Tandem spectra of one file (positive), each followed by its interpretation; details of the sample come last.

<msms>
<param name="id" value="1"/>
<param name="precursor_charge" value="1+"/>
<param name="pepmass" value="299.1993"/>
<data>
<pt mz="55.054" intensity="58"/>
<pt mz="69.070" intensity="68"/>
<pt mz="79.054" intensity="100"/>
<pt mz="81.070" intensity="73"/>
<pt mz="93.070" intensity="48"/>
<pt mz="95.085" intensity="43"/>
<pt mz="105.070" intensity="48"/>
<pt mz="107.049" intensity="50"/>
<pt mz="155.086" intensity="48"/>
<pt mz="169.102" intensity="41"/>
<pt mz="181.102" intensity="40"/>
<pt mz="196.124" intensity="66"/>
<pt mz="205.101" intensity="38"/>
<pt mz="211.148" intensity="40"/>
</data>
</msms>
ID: Composition C20H27O2+; not identified further. tR 7.7 min.
Peaks: m/z 55.054 C4H7+ | m/z 69.070 C5H9+ | m/z 79.054 C6H7+ | m/z 81.070 C6H9+ | m/z 93.070 C7H9+ | m/z 95.085 C7H11+ | m/z 105.070 C8H9+ | m/z 107.049 C7H7O+ | m/z 155.086 C12H11+ | m/z 169.102 C13H13+ | m/z 181.102 C14H13+ | m/z 196.124 C15H16+• | m/z 211.148 C16H19+ (loss of C4H8O2)

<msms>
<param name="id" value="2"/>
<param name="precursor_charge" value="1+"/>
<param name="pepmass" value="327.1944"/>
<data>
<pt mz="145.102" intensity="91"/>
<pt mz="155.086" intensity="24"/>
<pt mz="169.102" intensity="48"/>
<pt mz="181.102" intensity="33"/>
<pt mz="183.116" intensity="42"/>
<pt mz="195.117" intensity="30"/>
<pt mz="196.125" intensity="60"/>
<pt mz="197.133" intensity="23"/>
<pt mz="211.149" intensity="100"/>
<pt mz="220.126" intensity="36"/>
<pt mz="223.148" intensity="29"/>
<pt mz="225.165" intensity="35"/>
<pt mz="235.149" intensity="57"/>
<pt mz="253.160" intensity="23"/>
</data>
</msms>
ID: Composition C21H27O3+; not identified further. tR 7.7 min.
Peaks: m/z 145.102 C11H13+ | m/z 155.086 C12H11+ | m/z 169.102 C13H13+ | m/z 181.102 C14H13+ | m/z 183.116 C14H15+ | m/z 195.117 C15H15+ | m/z 196.125 C15H16+• | m/z 197.133 C15H17+ | m/z 211.149 C16H19+ | m/z 223.148 C17H19+ | m/z 225.165 C17H21+ | m/z 235.149 C18H19+ (loss of C3H8O3)

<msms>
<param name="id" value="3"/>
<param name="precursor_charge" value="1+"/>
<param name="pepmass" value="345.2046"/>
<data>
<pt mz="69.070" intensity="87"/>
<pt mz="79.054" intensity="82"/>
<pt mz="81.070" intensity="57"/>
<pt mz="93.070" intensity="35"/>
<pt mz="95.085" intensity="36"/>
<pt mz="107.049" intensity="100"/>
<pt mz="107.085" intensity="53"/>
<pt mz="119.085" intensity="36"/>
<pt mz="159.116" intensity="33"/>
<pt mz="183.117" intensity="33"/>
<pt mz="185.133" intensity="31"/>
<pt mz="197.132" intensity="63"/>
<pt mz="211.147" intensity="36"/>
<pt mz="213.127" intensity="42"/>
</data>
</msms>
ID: Composition C21H29O4+; not identified further. tR 7.7 min.
Peaks: m/z 69.070 C5H9+ | m/z 79.054 C6H7+ | m/z 81.070 C6H9+ | m/z 93.070 C7H9+ | m/z 95.085 C7H11+ | m/z 107.049 C7H7O+ | m/z 107.085 C8H11+ | m/z 119.085 C9H11+ | m/z 159.116 C12H15+ | m/z 183.117 C14H15+ | m/z 185.133 C14H17+ | m/z 197.132 C15H17+ | m/z 211.147 C16H19+ | m/z 213.127 C15H17O+

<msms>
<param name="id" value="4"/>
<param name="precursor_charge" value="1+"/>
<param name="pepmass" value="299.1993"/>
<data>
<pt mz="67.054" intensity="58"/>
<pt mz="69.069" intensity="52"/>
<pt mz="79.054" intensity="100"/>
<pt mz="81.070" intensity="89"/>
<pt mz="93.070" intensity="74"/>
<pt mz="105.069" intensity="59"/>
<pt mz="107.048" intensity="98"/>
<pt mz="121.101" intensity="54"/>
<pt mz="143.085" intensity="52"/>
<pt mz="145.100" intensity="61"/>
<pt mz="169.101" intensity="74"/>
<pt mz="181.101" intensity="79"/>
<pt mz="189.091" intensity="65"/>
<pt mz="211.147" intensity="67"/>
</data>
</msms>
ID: Composition C20H27O2+; not identified further. tR 7.7 min.
Peaks: m/z 67.054 C5H7+ | m/z 69.069 C5H9+ | m/z 79.054 C6H7+ | m/z 81.070 C6H9+ | m/z 93.070 C7H9+ | m/z 105.069 C8H9+ | m/z 107.048 C7H7O+ | m/z 121.101 C9H13+ | m/z 143.085 C11H11+ | m/z 145.100 C11H13+ | m/z 169.101 C13H13+ | m/z 181.101 C14H13+ | m/z 189.091 C12H13O2+

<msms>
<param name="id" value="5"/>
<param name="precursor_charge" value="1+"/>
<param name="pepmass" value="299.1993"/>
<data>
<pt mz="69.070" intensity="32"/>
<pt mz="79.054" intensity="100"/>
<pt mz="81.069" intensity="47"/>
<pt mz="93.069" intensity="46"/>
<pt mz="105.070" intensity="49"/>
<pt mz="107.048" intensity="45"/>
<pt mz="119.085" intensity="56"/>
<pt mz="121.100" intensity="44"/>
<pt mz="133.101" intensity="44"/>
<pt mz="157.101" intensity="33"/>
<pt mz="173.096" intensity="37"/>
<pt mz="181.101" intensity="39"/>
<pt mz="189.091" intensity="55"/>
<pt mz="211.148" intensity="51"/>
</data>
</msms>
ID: Composition C20H27O2+; not identified further. tR 7.7 min.
Possible structures for C20H26O2 [M+H]+ (probability): 0.12 Norethindrone, C#CC1(O)CCC2C3CCC4=CC(=O)CCC4C3CCC21C | 0.04 CC1=CC2=CC=C(C(C)C)C(=O)C3(O)C2=C(CCC3(C)C)C1 | 0.04 CC1=CC=C2C=C(C(C)C)C(=O)C3(O)C2=C(CCC3(C)C)C1 | 0.80 none of these
Peaks: m/z 69.070 C5H9+ | m/z 79.054 C6H7+ | m/z 81.069 C6H9+ | m/z 93.069 C7H9+ | m/z 105.070 C8H9+ | m/z 119.085 C9H11+ | m/z 121.100 C9H13+ | m/z 133.101 C10H13+ | m/z 157.101 C12H13+ | m/z 173.096 C12H13O+ | m/z 181.101 C14H13+ | m/z 189.091 C12H13O2+ | m/z 211.148 C16H19+ (loss of C4H8O2)

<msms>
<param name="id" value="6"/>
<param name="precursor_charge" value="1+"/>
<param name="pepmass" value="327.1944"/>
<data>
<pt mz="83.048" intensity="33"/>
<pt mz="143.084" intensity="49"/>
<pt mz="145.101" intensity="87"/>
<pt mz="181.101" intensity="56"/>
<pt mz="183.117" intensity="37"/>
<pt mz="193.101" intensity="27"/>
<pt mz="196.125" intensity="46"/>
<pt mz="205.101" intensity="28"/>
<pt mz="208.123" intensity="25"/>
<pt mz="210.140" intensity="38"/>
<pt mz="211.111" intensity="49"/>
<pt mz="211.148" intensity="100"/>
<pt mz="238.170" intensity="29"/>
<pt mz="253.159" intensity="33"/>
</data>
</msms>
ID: Composition C21H27O3+; not identified further. tR 7.7 min.
Peaks: m/z 145.101 C11H13+ | m/z 181.101 C14H13+ | m/z 183.117 C14H15+ | m/z 193.101 C15H13+ | m/z 196.125 C15H16+• | m/z 210.140 C16H18+• | m/z 211.148 C16H19+ | m/z 253.159 C18H21O+ (loss of C3H6O2)

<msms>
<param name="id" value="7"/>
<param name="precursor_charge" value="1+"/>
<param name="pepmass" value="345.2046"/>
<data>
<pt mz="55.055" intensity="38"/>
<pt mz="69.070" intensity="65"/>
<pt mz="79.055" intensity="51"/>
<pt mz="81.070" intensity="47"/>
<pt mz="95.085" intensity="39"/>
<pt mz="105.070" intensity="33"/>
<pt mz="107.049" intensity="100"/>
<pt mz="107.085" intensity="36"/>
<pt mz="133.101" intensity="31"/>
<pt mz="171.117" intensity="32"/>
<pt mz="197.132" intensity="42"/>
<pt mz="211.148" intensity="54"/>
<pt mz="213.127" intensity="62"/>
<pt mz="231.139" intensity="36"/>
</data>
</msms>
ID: Composition C21H29O4+; not identified further. tR 7.8 min.
Peaks: m/z 55.055 C4H7+ | m/z 69.070 C5H9+ | m/z 79.055 C6H7+ | m/z 81.070 C6H9+ | m/z 95.085 C7H11+ | m/z 105.070 C8H9+ | m/z 107.049 C7H7O+ | m/z 107.085 C8H11+ | m/z 133.101 C10H13+ | m/z 171.117 C13H15+ | m/z 197.132 C15H17+ | m/z 211.148 C16H19+ | m/z 213.127 C15H17O+ | m/z 231.139 C15H19O2+

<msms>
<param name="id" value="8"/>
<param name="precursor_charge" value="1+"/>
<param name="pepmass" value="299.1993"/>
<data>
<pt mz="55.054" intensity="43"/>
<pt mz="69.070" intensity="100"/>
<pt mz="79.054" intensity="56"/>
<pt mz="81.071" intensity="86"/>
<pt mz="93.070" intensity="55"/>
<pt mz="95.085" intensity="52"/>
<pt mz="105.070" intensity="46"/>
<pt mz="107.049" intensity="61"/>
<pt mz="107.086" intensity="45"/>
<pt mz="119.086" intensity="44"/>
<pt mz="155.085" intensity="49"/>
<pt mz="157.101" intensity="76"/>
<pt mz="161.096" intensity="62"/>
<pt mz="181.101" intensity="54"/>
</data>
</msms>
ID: Composition C20H27O2+; not identified further. tR 7.8 min.
Peaks: m/z 55.054 C4H7+ | m/z 69.070 C5H9+ | m/z 79.054 C6H7+ | m/z 93.070 C7H9+ | m/z 95.085 C7H11+ | m/z 105.070 C8H9+ | m/z 107.049 C7H7O+ | m/z 107.086 C8H11+ | m/z 119.086 C9H11+ | m/z 155.085 C12H11+ | m/z 157.101 C12H13+ | m/z 161.096 C11H13O+ | m/z 181.101 C14H13+

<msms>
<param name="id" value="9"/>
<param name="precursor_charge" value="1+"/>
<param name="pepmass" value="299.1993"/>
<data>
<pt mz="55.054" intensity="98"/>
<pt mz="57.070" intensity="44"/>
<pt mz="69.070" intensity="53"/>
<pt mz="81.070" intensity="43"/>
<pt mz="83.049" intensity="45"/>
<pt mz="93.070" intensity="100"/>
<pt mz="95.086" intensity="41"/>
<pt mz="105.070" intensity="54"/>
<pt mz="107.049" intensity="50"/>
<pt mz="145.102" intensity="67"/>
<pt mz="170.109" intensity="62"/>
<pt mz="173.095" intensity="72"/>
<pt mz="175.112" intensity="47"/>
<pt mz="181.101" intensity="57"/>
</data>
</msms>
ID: Composition C20H27O2+; not identified further. tR 7.8 min.
Peaks: m/z 55.054 C4H7+ | m/z 57.070 C4H9+ | m/z 69.070 C5H9+ | m/z 81.070 C6H9+ | m/z 83.049 C5H7O+ | m/z 93.070 C7H9+ | m/z 95.086 C7H11+ | m/z 105.070 C8H9+ | m/z 107.049 C7H7O+ | m/z 145.102 C11H13+ | m/z 170.109 C13H14+• | m/z 173.095 C12H13O+ | m/z 175.112 C12H15O+ | m/z 181.101 C14H13+

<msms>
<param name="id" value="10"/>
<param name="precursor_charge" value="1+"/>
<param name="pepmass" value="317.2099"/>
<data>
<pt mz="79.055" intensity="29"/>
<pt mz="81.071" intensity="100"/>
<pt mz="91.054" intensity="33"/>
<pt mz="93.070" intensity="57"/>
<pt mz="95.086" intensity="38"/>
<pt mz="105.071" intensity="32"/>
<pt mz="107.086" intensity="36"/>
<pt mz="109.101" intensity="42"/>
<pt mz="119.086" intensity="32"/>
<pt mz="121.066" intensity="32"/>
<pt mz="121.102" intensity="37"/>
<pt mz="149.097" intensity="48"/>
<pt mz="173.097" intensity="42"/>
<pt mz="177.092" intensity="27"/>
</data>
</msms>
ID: C20H29O3+; most likely C20H28O3 as [M+H]+. No structure assigned. tR 7.8 min.
Possible structures for C20H28O3 [M+H]+ (probability): 0.20 C=CC1(C)CC2CCC3C(C)(C(=O)O)CCCC3(C)C2=CC1=O | 0.14 hydroxyretinoate, CC(C=CC1=C(C)C(O)CCC1(C)C)=CC=CC(C)=CC(=O)O | 0.05 CC(C)c1ccc2c(c1)C(O)CC1C(C)(C(=O)O)CCCC21C | 0.04 C=CC1=C(C)C(=O)C=C2C1(O)CCC1C2(C)CCC(O)C1(C)C | 0.57 none of these
Peaks: m/z 79.055 C6H7+ | m/z 81.071 C6H9+ | m/z 91.054 C7H7+ | m/z 93.070 C7H9+ | m/z 95.086 C7H11+ | m/z 105.071 C8H9+ | m/z 107.086 C8H11+ | m/z 109.101 C8H13+ | m/z 119.086 C9H11+ | m/z 121.066 C8H9O+ | m/z 121.102 C9H13+ | m/z 149.097 C10H13O+ | m/z 173.097 C12H13O+ | m/z 177.092 C11H13O2+

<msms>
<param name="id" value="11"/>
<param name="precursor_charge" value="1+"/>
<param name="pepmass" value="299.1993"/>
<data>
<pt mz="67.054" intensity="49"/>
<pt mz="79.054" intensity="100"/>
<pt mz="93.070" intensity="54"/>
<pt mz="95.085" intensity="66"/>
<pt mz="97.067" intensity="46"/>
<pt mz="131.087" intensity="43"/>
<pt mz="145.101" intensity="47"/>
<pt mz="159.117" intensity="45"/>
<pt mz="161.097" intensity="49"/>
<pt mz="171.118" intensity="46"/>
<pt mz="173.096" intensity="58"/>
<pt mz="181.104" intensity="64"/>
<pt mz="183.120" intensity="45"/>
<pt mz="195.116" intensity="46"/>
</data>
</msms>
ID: Composition C20H27O2+; not identified further. tR 7.9 min.
Peaks: m/z 67.054 C5H7+ | m/z 79.054 C6H7+ | m/z 93.070 C7H9+ | m/z 95.085 C7H11+ | m/z 145.101 C11H13+ | m/z 159.117 C12H15+ | m/z 171.118 C13H15+ | m/z 173.096 C12H13O+

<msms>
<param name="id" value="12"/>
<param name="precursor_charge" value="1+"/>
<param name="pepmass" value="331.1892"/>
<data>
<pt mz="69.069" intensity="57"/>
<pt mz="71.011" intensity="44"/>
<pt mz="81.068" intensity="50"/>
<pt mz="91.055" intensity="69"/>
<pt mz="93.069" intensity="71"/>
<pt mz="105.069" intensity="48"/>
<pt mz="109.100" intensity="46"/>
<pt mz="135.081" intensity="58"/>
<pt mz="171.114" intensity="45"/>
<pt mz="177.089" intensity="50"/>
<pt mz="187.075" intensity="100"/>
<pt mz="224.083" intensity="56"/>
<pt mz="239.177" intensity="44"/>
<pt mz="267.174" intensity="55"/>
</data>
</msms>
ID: Composition C20H27O4+; not identified further. tR 7.9 min.
Peaks: m/z 69.069 C5H9+ | m/z 91.055 C7H7+ | m/z 93.069 C7H9+ | m/z 105.069 C8H9+ | m/z 109.100 C8H13+ | m/z 135.081 C9H11O+ | m/z 187.075 C12H11O2+ | m/z 267.174 C19H23O+ (loss of CH2O2 + H2O)

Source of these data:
Organism or sample type: Sandwithia guyanensis
Mass spectrometer: 6520 Quadrupole Time-of-Flight LC/MS
Preparation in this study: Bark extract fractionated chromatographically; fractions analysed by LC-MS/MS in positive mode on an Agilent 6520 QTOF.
Fraction: F14
Material: bark
Project: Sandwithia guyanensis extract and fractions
